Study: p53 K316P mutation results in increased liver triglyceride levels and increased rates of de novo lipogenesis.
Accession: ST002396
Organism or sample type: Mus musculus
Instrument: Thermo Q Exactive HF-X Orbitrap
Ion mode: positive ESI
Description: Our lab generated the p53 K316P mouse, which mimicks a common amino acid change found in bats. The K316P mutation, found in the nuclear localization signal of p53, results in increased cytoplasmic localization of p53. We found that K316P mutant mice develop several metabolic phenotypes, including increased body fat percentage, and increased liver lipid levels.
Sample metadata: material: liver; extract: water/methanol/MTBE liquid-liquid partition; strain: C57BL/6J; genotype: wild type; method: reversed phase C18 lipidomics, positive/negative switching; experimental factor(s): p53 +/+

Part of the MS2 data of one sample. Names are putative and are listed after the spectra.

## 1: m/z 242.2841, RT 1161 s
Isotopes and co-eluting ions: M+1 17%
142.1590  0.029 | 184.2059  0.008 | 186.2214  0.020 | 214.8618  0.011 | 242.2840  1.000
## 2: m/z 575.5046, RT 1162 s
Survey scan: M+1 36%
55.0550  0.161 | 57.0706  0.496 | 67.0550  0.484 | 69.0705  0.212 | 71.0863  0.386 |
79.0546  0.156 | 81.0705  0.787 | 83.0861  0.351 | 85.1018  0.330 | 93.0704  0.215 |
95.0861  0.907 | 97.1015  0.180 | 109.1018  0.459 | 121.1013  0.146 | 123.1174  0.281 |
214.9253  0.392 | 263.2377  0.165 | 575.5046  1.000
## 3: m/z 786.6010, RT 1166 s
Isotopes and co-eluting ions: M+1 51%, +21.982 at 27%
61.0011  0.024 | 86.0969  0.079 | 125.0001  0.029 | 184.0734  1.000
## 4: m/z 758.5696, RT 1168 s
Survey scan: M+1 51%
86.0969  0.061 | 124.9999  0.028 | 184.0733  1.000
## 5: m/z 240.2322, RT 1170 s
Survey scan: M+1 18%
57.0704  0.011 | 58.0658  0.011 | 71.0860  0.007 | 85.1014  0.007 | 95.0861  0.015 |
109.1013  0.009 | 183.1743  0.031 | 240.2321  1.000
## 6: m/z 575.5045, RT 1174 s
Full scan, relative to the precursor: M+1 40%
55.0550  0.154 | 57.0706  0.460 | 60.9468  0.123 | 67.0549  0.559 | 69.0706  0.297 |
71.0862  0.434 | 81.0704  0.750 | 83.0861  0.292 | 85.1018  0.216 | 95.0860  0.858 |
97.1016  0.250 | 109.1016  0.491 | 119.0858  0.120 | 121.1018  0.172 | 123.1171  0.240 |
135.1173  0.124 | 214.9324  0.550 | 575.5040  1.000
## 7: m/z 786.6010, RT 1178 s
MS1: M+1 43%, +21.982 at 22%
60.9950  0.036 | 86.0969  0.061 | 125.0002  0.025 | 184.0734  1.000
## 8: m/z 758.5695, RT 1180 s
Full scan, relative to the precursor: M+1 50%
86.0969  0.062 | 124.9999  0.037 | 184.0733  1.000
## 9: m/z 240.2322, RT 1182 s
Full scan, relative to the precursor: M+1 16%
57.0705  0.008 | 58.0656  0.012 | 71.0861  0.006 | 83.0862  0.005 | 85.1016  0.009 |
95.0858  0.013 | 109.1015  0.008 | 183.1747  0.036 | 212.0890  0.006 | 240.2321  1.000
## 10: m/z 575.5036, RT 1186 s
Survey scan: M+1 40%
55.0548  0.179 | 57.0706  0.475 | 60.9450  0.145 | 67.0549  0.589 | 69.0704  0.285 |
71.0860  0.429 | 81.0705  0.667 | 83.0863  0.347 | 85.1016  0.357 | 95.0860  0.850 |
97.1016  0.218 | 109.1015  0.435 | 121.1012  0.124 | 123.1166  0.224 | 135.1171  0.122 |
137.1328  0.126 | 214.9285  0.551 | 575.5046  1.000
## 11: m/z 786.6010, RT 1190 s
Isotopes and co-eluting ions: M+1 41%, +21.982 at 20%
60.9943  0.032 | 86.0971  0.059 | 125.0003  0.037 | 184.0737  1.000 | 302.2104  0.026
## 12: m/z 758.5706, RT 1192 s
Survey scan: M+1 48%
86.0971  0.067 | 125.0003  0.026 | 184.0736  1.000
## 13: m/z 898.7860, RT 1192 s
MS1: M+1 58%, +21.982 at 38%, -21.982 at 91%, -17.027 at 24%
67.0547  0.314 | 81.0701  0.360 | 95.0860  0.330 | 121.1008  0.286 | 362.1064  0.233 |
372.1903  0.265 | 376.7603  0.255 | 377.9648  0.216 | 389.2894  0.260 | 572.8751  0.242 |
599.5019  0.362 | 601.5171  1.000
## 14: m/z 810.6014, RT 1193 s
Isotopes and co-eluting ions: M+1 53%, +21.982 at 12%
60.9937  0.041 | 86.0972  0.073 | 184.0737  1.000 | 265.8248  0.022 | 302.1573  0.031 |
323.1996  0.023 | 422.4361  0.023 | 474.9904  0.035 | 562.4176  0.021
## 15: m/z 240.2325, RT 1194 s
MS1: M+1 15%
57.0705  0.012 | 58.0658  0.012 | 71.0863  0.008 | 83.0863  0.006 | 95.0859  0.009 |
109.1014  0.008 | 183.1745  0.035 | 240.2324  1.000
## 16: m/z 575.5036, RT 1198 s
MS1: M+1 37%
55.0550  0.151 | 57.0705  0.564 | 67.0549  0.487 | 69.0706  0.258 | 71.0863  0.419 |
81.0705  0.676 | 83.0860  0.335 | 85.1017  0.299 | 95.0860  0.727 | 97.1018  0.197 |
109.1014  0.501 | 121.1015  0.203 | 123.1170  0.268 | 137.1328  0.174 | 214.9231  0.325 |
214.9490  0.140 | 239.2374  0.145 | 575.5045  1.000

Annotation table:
1 (242.2841): [M]+ of C16H36N: Tetrabutylammonium, CCCC[N+](CCCC)(CCCC)CCCC, or an isomer much like it. Class: Organonitrogen compounds.
Peaks: 142.1590 C9H20N+ (loss of C7H16) | 184.2059 C12H26N+ (loss of C4H10) | 186.2214 C12H28N+ (loss of C4H8) | 242.2840 precursor
Possible structures for C16H36N [M]+ (probability): Tetrabutylammonium, CCCC[N+](CCCC)(CCCC)CCCC, p=0.42 | other, p=0.58
2 (575.5046): Composition C37H67O4+; not identified further. Class: Glycerolipids. Estimated probability 1.00.
Peaks: 55.0550 C4H7+ | 57.0706 C4H9+ | 67.0550 C5H7+ | 69.0705 C5H9+ | 71.0863 C5H11+ | 79.0546 C6H7+ | 81.0705 C6H9+ | 83.0861 C6H11+ | 85.1018 C6H13+ | 93.0704 C7H9+ | 95.0861 C7H11+ | 97.1015 C7H13+ | 109.1018 C8H13+ | 121.1013 C9H13+ | 123.1174 C9H15+ | 263.2377 C18H31O+ | 575.5046 precursor
3 (786.6010): phosphatidylcholine; PC 36:2; C44H84NO8P; [M+H]+.
Peaks: 86.0969 C5H12N+ | 184.0734 C5H15NO4P+
4 (758.5696): Fragments are those of a phosphatidylcholine. Mass fits PC 34:2, C42H80NO8P, as [M+H]+.
Peaks: 86.0969 C5H12N+ | 184.0733 C5H15NO4P+
5 (240.2322): Composition C15H30NO+; not identified further. Estimated probability 1.00.
Peaks: 57.0704 C4H9+ (loss of C11H21NO) | 58.0658 C3H8N+ (loss of C12H22O) | 71.0860 C5H11+ (loss of C10H19NO) | 85.1014 C6H13+ (loss of C9H17NO) | 95.0861 C7H11+ (loss of C8H19NO) | 109.1013 C8H13+ (loss of C7H17NO) | 183.1743 C12H23O+ (loss of C3H7N) | 240.2321 precursor
6 (575.5045): Composition C37H67O4+; not identified further. Class: Glycerolipids.
Peaks: 55.0550 C4H7+ | 57.0706 C4H9+ | 67.0549 C5H7+ | 69.0706 C5H9+ | 71.0862 C5H11+ | 81.0704 C6H9+ | 83.0861 C6H11+ | 85.1018 C6H13+ | 95.0860 C7H11+ | 97.1016 C7H13+ | 109.1016 C8H13+ | 119.0858 C9H11+ | 121.1018 C9H13+ | 123.1171 C9H15+ | 135.1173 C10H15+ | 575.5040 precursor
7 (786.6010): [M+H]+ of PC 36:2, C44H84NO8P (rule-based lipid annotation).
Peaks: 86.0969 C5H12N+ | 184.0734 C5H15NO4P+
8 (758.5695): phosphatidylcholine; PC 34:2; C42H80NO8P; [M+H]+.
Peaks: 86.0969 C5H12N+ | 184.0733 C5H15NO4P+
9 (240.2322): Composition C15H30NO+; not identified further. Estimated probability 1.00.
Peaks: 57.0705 C4H9+ (loss of C11H21NO) | 58.0656 C3H8N+ (loss of C12H22O) | 71.0861 C5H11+ (loss of C10H19NO) | 83.0862 C6H11+ (loss of C9H19NO) | 85.1016 C6H13+ (loss of C9H17NO) | 95.0858 C7H11+ (loss of C8H19NO) | 109.1015 C8H13+ (loss of C7H17NO) | 183.1747 C12H23O+ (loss of C3H7N) | 240.2321 precursor
10 (575.5036): Composition C37H67O4+; not identified further. Class: Glycerolipids.
Peaks: 55.0548 C4H7+ | 57.0706 C4H9+ | 67.0549 C5H7+ | 69.0704 C5H9+ | 71.0860 C5H11+ | 81.0705 C6H9+ | 83.0863 C6H11+ | 85.1016 C6H13+ | 95.0860 C7H11+ | 97.1016 C7H13+ | 109.1015 C8H13+ | 121.1012 C9H13+ | 123.1166 C9H15+ | 135.1171 C10H15+ | 137.1328 C10H17+ | 575.5046 precursor
11 (786.6010): Level 3: PC 36:2 | C44H84NO8P | [M+H]+.
Peaks: 86.0971 C5H12N+ | 184.0737 C5H15NO4P+
12 (758.5706): Level 3: PC 34:2 | C42H80NO8P | [M+H]+.
Peaks: 86.0971 C5H12N+ | 184.0736 C5H15NO4P+
13 (898.7860): triacylglycerol; TG 54:5; C57H100O6; [M+NH4]+.
Peaks: 67.0547 C5H7+ | 81.0701 C6H9+ | 95.0860 C7H11+ | 121.1008 C9H13+
14 (810.6014): PC 38:4, C46H84NO8P, [M+H]+; phosphatidylcholine by its class-specific fragments. Sum composition; the individual chains are not resolved.
Peaks: 86.0972 C5H12N+ | 184.0737 C5H15NO4P+
15 (240.2325): Composition C15H30NO+; not identified further.
Peaks: 57.0705 C4H9+ (loss of C11H21NO) | 58.0658 C3H8N+ (loss of C12H22O) | 71.0863 C5H11+ (loss of C10H19NO) | 83.0863 C6H11+ (loss of C9H19NO) | 95.0859 C7H11+ (loss of C8H19NO) | 109.1014 C8H13+ (loss of C7H17NO) | 183.1745 C12H23O+ (loss of C3H7N) | 240.2324 precursor
16 (575.5036): Likely formula C37H68O5 ([M+H-H2O]+, ion C37H67O4+).
Peaks: 55.0550 C4H7+ | 57.0705 C4H9+ | 67.0549 C5H7+ | 69.0706 C5H9+ | 71.0863 C5H11+ | 81.0705 C6H9+ | 83.0860 C6H11+ | 85.1017 C6H13+ | 95.0860 C7H11+ | 97.1018 C7H13+ | 109.1014 C8H13+ | 121.1015 C9H13+ | 123.1170 C9H15+ | 137.1328 C10H17+ | 239.2374 C16H31O+ | 575.5045 precursor
